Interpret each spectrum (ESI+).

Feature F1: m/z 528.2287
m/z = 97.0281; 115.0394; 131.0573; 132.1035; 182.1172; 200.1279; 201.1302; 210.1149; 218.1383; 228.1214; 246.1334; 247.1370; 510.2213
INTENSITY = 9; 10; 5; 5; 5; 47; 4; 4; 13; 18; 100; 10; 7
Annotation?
Ion formula C21H38NO14+; adduct and structure open. Retention time: 1.0 min.
Fragment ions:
- 97.0281 = C5H5O2+
- 115.0394 = C5H7O3+
- 182.1172 = C10H16NO2+
- 200.1279 = C10H18NO3+
- 218.1383 = C10H20NO4+
- 246.1334 = C11H20NO5+

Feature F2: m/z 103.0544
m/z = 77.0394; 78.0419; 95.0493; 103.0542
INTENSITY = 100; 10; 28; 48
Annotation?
Ion formula C8H7+; adduct and structure open. Retention time: 1.1 min.
Fragment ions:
- 77.0394 = C6H5+
- 103.0542 = precursor

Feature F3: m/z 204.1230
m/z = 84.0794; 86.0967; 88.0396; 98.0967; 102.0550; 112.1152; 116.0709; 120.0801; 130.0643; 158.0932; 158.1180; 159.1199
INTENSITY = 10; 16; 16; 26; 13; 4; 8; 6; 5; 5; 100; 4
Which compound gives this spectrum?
Ion formula C9H18NO4+; adduct and structure open. Likely class: Carboxylic acids and derivatives. Retention time: 1.2 min.
Fragment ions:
- 86.0967 = C5H12N+
- 88.0396 = C3H6NO2+
- 98.0967 = C6H12N+
- 102.0550 = C4H8NO2+
- 116.0709 = C5H10NO2+
- 120.0801 = C8H10N+
- 158.1180 = C8H16NO2+

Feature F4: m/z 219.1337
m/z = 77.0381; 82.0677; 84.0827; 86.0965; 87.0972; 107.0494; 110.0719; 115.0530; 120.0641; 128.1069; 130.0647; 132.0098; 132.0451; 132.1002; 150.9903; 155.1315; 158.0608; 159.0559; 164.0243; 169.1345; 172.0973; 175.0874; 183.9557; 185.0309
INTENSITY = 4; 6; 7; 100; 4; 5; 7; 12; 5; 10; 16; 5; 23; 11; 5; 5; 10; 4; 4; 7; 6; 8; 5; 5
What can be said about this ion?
Likely formula C9H18N2O4 ([M+H]+, ion C9H19N2O4+). Likely class: Carboxylic acids and derivatives. Retention time: 1.2 min.
Fragment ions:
- 77.0381 = C6H5+
- 86.0965 = C5H12N+
- 107.0494 = C7H7O+
- 128.1069 = C7H14NO+
- 130.0647 = C9H8N+
- 172.0973 = C8H14NO3+

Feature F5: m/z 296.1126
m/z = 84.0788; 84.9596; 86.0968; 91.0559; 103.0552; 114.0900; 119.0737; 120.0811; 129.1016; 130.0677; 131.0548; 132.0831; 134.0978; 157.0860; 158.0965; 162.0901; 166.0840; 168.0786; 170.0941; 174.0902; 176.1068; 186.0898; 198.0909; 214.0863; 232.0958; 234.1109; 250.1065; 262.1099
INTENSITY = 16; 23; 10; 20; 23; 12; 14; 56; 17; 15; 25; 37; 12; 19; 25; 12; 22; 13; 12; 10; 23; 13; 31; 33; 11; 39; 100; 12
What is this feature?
Likely formula C14H17NO6 ([M+H]+, ion C14H18NO6+). Retention time: 1.3 min.
Fragment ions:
- 86.0968 = C5H12N+
- 103.0552 = C8H7+
- 119.0737 = C8H9N+•
- 120.0811 = C8H10N+
- 157.0860 = C8H13O3+
- 158.0965 = C11H12N+
- 168.0786 = C9H12O3+•
- 176.1068 = C11H14NO+
- 198.0909 = C13H12NO+
- 214.0863 = C13H12NO2+
- 232.0958 = C13H14NO3+
- 250.1065 = C13H16NO4+
Candidates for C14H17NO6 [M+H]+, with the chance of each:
- 2-[[(1R)-1-carboxy-2-phenylethyl]amino]pentanedioic acid, O=C(O)CCC(NC(Cc1ccccc1)C(=O)O)C(=O)O, p=0.19
- something else, p=0.81

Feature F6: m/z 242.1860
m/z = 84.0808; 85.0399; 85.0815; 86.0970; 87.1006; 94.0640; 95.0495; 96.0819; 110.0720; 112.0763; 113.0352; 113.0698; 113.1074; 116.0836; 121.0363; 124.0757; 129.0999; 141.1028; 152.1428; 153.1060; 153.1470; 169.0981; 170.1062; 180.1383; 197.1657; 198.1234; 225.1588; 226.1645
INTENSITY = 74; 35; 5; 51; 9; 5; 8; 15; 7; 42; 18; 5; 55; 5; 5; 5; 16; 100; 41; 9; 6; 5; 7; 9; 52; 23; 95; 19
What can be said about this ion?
Likely formula C12H23N3O2 ([M+H]+, ion C12H24N3O2+). Likely class: Carboxylic acids and derivatives. Retention time: 1.3 min.
Fragment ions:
- 84.0808 = C5H10N+
- 85.0399 = C3H5N2O+
- 86.0970 = C5H12N+
- 95.0495 = C6H7O+
- 110.0720 = C5H8N3+
- 112.0763 = C6H10NO+
- 113.0352 = C4H5N2O2+
- 113.1074 = C6H13N2+
- 124.0757 = C7H10NO+
- 141.1028 = C7H13N2O+
- 152.1428 = C10H18N+
- 169.0981 = C8H13N2O2+
- 180.1383 = C11H18NO+
- 197.1657 = C11H21N2O+
- 198.1234 = C9H16N3O2+
- 225.1588 = C12H21N2O2+
Candidates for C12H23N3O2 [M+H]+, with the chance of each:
- 3-(4-aminobutyl)-6-(2-methylpropyl)piperazine-2,5-dione, CC(C)CC1NC(=O)C(CCCCN)NC1=O, p=0.27
- 3-(4-aminobutyl)-6-[(2S)-butan-2-yl]piperazine-2,5-dione, CCC(C)C1NC(=O)C(CCCCN)NC1=O (in silico), p=0.08
- something else, p=0.65

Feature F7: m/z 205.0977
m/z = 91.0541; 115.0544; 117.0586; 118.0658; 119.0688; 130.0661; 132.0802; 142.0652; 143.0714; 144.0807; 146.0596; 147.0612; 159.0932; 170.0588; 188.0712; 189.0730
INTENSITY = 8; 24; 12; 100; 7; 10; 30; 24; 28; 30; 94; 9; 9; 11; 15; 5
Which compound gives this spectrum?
[M+H]+ of Tryptophan (C11H12N2O2); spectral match. NC(Cc1c[nH]c2ccccc12)C(=O)O. Compound class: Organoheterocyclic compounds / Indoles and derivatives. Retention time: 1.9 min.
Fragment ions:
- 91.0541 = C7H7+
- 115.0544 = C9H7+
- 118.0658 = C8H8N+ from *c1c[nH]c2ccccc12
- 132.0802 = C9H10N+ from *Cc1c[nH]c2ccccc12
- 142.0652 = C10H8N+
- 144.0807 = C10H10N+
- 146.0596 = C9H8NO+
- 188.0712 = C11H10NO2+

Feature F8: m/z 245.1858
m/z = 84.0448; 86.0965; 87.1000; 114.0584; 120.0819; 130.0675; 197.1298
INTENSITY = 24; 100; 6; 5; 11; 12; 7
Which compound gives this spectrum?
Likely formula C12H24N2O3 ([M+H]+, ion C12H25N2O3+). Likely class: Carboxylic acids and derivatives. Retention time: 2.4 min.
Fragment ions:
- 84.0448 = C4H6NO+
- 86.0965 = C5H12N+
Candidates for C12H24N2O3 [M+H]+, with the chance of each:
- Leucylleucine, CC(C)CC(N)C(=O)NC(CC(C)C)C(=O)O, p=0.10
- something else, p=0.90

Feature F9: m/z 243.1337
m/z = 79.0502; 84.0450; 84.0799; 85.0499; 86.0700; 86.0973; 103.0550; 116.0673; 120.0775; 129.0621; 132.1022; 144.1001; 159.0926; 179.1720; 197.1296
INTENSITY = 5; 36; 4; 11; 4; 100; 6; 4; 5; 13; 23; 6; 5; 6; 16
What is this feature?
Ion formula C11H19N2O4+; adduct and structure open. Likely class: Carboxylic acids and derivatives. Retention time: 2.5 min.
Fragment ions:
- 84.0450 = C4H6NO+
- 84.0799 = C5H10N+
- 86.0973 = C5H12N+
- 103.0550 = C8H7+
- 132.1022 = C6H14NO2+
- 159.0926 = C10H11N2+
- 197.1296 = C10H17N2O2+

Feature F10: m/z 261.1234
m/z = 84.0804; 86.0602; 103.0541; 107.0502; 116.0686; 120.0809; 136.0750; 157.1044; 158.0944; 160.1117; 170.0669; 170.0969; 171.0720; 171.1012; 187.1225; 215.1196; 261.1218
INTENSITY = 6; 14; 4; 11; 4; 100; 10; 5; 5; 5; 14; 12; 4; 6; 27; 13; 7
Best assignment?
Ion formula C14H17N2O3+; adduct and structure open. Likely class: Carboxylic acids and derivatives. Retention time: 2.5 min.
Fragment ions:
- 84.0804 = C5H10N+
- 86.0602 = C4H8NO+
- 103.0541 = C8H7+
- 120.0809 = C8H10N+
- 136.0750 = C8H10NO+
- 160.1117 = C11H14N+
- 170.0969 = C12H12N+
- 187.1225 = C12H15N2+
- 261.1218 = precursor

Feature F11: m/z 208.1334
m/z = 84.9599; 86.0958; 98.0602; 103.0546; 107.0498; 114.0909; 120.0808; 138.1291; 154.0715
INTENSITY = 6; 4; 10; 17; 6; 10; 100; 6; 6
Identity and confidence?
Ion formula C12H18NO2+; adduct and structure open. Likely class: Carboxylic acids and derivatives. Retention time: 2.7 min.
Fragment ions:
- 86.0958 = C5H12N+
- 98.0602 = C5H8NO+
- 103.0546 = C8H7+
- 107.0498 = C7H7O+
- 114.0909 = C6H12NO+
- 120.0808 = C8H10N+

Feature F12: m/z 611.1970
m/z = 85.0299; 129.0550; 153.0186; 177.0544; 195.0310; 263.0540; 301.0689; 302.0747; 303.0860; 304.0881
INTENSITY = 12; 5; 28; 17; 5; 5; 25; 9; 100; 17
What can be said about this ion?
Level 3: C28H34O15 | [M+H]+ | Hesperidin or isomer | COc1ccc(C2CC(=O)c3c(O)cc(OC4OC(COC5OC(C)C(O)C(O)C5O)C(O)C(O)C4O)cc3O2)cc1O The isomer Neohesperidin (COc1ccc(C2CC(=O)c3c(O)cc(OC4OC(CO)C(O)C(O)C4OC4OC(C)C(O)C(O)C4O)cc3O2)cc1O) fits about as well. (Flavonoids). Retention time: 2.8 min.
Fragment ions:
- 129.0550 = C6H9O3+
- 153.0186 = C7H5O4+
- 177.0544 = C10H9O3+
- 263.0540 = C13H11O6+
- 301.0689 = C16H13O6+
- 303.0860 = C16H15O6+

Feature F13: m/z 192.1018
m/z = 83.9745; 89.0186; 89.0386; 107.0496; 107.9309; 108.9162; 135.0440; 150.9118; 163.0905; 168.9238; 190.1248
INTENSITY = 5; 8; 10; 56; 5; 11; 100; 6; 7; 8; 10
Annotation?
Ion formula C11H14NO2+; adduct and structure open. Retention time: 3.2 min.
Fragment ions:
- 89.0386 = C7H5+
- 107.0496 = C7H7O+
- 135.0440 = C8H7O2+

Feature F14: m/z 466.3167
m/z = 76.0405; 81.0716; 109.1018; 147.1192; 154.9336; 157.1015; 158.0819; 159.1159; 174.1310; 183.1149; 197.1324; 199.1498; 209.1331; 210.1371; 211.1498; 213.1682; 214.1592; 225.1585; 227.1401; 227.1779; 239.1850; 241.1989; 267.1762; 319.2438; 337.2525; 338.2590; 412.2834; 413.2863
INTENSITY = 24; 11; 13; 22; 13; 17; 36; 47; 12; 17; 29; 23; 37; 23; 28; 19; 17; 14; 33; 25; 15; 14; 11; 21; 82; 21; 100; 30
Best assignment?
Ion formula C26H44NO6+; adduct and structure open. Likely class: Steroids and steroid derivatives. Retention time: 4.2 min.
Fragment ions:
- 109.1018 = C8H13+
- 157.1015 = C12H13+
- 158.0819 = C7H12NO3+
- 159.1159 = C12H15+
- 197.1324 = C15H17+
- 209.1331 = C16H17+
- 214.1592 = C15H20N+
- 319.2438 = C24H31+
- 337.2525 = C24H33O+
- 338.2590 = C24H34O+•
- 412.2834 = C26H38NO3+

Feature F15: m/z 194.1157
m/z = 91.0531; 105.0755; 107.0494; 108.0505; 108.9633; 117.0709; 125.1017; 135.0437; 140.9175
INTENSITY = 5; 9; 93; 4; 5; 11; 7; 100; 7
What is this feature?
Ion formula C11H16NO2+; adduct and structure open. Retention time: 4.9 min.
Fragment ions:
- 107.0494 = C7H7O+
- 135.0437 = C8H7O2+

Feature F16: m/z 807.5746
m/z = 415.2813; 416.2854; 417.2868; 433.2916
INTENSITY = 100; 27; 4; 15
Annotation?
Ion formula C48H80NaO8+; adduct and structure open. Likely class: Steroids and steroid derivatives. Retention time: 5.8 min.
Fragment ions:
- 415.2813 = C24H40NaO4+
- 433.2916 = C24H42NaO5+

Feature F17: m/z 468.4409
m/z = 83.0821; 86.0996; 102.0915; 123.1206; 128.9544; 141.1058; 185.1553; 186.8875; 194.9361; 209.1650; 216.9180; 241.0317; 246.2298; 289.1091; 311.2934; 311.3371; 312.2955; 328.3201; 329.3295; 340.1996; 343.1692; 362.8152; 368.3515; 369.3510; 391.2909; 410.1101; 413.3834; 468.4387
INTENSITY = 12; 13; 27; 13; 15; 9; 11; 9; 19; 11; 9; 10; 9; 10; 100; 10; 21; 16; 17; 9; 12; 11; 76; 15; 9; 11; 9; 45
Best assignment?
Ion formula C29H58NO3+; adduct and structure open. Retention time: 6.5 min.
Fragment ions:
- 102.0915 = C5H12NO+
- 311.2934 = C20H39O2+
- 328.3201 = C20H42NO2+
- 368.3515 = C23H46NO2+
- 369.3510 = C27H45+
- 468.4387 = precursor
Candidates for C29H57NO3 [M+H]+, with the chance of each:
- CCCCCCCCCCCCCCCCCC(=O)OCCN1C(C)(C)CC(O)CC1(C)C, p=0.14
- something else, p=0.86

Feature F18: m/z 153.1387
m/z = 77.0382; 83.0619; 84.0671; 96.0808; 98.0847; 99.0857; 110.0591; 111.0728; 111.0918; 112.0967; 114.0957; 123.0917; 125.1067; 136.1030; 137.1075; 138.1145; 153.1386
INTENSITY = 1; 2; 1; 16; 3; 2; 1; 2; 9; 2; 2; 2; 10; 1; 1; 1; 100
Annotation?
Ion formula C9H17N2+; adduct and structure open. Likely class: Azepanes. Retention time: 6.9 min.
Fragment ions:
- 77.0382 = C6H5+
- 96.0808 = C6H10N+
- 111.0918 = C6H11N2+
- 123.0917 = C7H11N2+
- 125.1067 = C7H13N2+
- 137.1075 = C8H13N2+
- 153.1386 = precursor

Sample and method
Acquired on: maXis
Strain: Porphyromonas sp. W7784
Run type: medium control
Medium: fecal culture medium with bile salts
Method: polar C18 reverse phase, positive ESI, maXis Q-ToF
Extract: methanol
Time: 72 h anaerobic incubation
Dataset: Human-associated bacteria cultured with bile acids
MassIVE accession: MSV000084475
